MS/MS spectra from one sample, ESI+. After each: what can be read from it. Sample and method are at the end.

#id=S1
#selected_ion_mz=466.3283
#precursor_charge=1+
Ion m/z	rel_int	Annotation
98.9830	4
155.0105	6
294.3129	100	C20H40N+
295.3170	22
312.3231	22	C20H42NO+
313.3299	5
368.3516	4
392.2858	5
448.3234	3
466.3248	6	C23H49NO6P+ precursor
//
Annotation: C23H49NO6P+; most likely C23H48NO6P as [M+H]+. No structure assigned. Likely class: Glycerophospholipids. Retention time: 6.6 min.
Structure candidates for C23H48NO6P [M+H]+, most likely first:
  CCCCCCCCC=CCCCCCCCCNCCOP(=O)(O)OCC(O)CO (in silico), p=9%
  none of these, p=91%

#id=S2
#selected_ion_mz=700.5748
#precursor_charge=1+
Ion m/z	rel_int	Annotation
184.0723	15
252.2687	12	C17H34N+
256.2642	2
264.2673	100	C18H34N+
265.2700	19
266.2770	3
282.2791	15	C18H36NO+
520.5087	6	C34H66NO2+
521.5055	3
682.5605	3
//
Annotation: hexosylceramide; HexCer 18:1;O2/16:0; C40H77NO8; [M+H]+. Retention time: 8.6 min.

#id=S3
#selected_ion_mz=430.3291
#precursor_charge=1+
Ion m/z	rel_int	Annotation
103.0546	4
120.0795	100	C8H10N+
121.0821	11
121.1033	2
131.0493	5	C9H7O+
149.0560	3
166.0856	42	C9H12NO2+
167.0901	2
//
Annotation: C27H44NO3+; most likely C27H43NO3 as [M+H]+. No structure assigned. Retention time: 7.5 min.

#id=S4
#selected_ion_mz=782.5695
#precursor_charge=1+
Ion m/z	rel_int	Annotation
146.9811	32	C2H5NaO4P+
184.0727	100
185.0745	3
381.2952	8
575.5052	2
577.5136	6
578.5173	3
597.4860	4
598.4837	2
599.4993	11
600.4991	6
721.4925	2
723.4937	9	C39H73NaO8P+ (C3H9N lost)
724.4883	4
780.5536	3
782.5697	10	C42H82NNaO8P+ precursor
//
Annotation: Ion formula C42H82NNaO8P+; adduct and structure open. Retention time: 8.0 min.

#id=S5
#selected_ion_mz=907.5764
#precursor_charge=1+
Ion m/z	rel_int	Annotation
155.0126	2
198.0504	3
216.0635	7
282.2802	7	C18H36NO+
313.2716	100	C19H37O3+
314.2745	20
315.2764	3
393.2378	10
436.2795	24
437.2845	6
454.2908	70
455.2943	15
456.2939	3
//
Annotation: Ion formula C42H89N2O14P2+; adduct and structure open. Likely class: Glycerophospholipids. Retention time: 5.8 min.

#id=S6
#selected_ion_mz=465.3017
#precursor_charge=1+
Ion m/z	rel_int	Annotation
95.0846	21	C7H11+
105.0713	14	C5H13S+
107.0853	31	C8H11+
109.0988	41
119.0815	19
121.1003	20	C9H13+
123.1145	20
133.0982	27
135.1155	24	C10H15+
137.1303	15	C10H17+
145.1001	21	C11H13+
147.1151	66	C11H15+
149.1318	24	C11H17+
159.1034	12
161.1330	54	C12H17+
163.1440	18
173.1350	21	C10H21S+
175.1477	34	C13H19+
187.1463	18	C14H19+
189.1636	55	C14H21+
201.1658	49	C12H25S+
203.1787	56	C15H23+
204.1797	12
215.1796	100	C16H23+
216.1834	16
217.1963	20	C13H29S+
229.1953	35
243.1969	16
257.2274	20
275.1330	19
289.1411	17	C17H21O4+
327.2896	36
329.1676	15
355.1910	15	C19H31O4S+
367.3342	28
465.2977	53	C27H45O4S+ precursor
//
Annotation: Level 3: related to the [M+H-2H2O]+ ion of 5beta-Cholestane-3alpha,7alpha,26-triol, CC(CO)CCCC(C)C1CCC2C3C(O)CC4CC(O)CCC4(C)C3CCC12C, with +O3S (+79.9568 Da). Ion formula C27H45O4S+. Probably sulfate added; the site is not known. The formula is firmer than the structure. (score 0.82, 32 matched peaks). Retention time: 6.1 min.

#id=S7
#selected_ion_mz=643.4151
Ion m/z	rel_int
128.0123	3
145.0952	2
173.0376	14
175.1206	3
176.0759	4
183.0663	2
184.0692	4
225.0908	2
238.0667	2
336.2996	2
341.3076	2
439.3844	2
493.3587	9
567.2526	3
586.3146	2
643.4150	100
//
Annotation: Unknown. Retention time: 7.0 min.

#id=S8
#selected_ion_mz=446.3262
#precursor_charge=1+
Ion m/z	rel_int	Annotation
119.0459	10
121.0668	3
121.1031	4
123.0414	6
123.1197	2
136.0402	3
136.0746	100	C8H10NO+
137.0771	7
147.0447	10	C9H7O2+
149.1275	3
164.9957	3
165.0530	65	C9H9O3+
166.0478	5	C8H8NO3+
166.0618	4
182.0798	36	C9H12NO3+
183.0820	4
187.1581	2
444.3476	3
//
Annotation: Ion formula C27H44NO4+; adduct and structure open. Retention time: 6.9 min.

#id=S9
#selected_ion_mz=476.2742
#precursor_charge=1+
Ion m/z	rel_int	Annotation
120.9664	9
145.9969	2	C2H6NNaO3P+
164.0068	3	C2H8NNaO4P+
176.9925	6
190.9640	2
195.0007	25	C3H9NaO6P+
306.2803	3
313.1874	3
313.2722	52	C19H37O3+
314.2791	13
335.2544	3	C19H36NaO3+
353.2660	7	C19H38NaO4+
354.2723	2
364.9626	2
415.2186	18	C19H37NaO6P+ (C2H7NO lost)
416.2216	2
433.2310	100	C19H39NaO7P+ (C2H5N lost)
434.2350	19
435.2385	3
449.1982	4
476.2787	4
//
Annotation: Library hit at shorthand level: LPE 16:0 | C21H44NO7P | [M+Na]+. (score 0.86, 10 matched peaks). Retention time: 5.8 min.

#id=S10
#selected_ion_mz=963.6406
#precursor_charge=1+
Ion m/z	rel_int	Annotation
155.0112	2
216.0639	7
310.3097	8	C20H40NO+
341.3021	100	C21H41O3+
342.3065	23
343.3089	3
421.2687	10
422.2703	3
464.3120	27
465.3123	6
482.3222	80
483.3257	20
484.3308	3
//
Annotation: Ion formula C46H97N2O14P2+; adduct and structure open. Likely class: Glycerophospholipids. Retention time: 6.4 min.

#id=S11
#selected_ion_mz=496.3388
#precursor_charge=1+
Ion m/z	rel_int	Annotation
104.1058	17	C5H14NO+
124.9993	5	C2H6O4P+
155.0108	2
184.0728	100	C5H15NO4P+
185.0753	6
258.1083	4
324.3107	7
355.3176	34	C22H43O3+
356.3234	9
478.3242	2
494.3328	2
496.3377	6
//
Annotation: Ion formula C24H51NO7P+; adduct and structure open. Likely class: Glycerophospholipids. Retention time: 6.6 min.

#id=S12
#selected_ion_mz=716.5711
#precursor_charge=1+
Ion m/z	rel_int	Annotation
97.1042	2
109.1036	3
184.0741	38	C12H10NO+
252.2657	22	C17H34N+
253.2722	4
264.2682	100	C18H34N+
265.2701	12
266.2813	5
272.2614	3
282.2779	17	C18H36NO+
283.2820	4
506.4907	4	C33H64NO2+
518.3861	3
518.4912	13	C34H64NO2+
519.4850	4
520.4799	2
520.5080	3	C34H66NO2+
521.5054	3
536.4910	6
537.5089	3
575.4914	2
698.5656	3
//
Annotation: Tentative: HexCer 34:1;O3 (C40H77NO9, [M+H]+). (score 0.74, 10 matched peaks). Retention time: 8.4 min.

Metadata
Source given for the study: animalia
Instrument: maXis
Preparation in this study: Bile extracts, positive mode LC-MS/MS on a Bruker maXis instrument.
Material: bile
Method: positive mode LC-MS/MS, maXis
Study: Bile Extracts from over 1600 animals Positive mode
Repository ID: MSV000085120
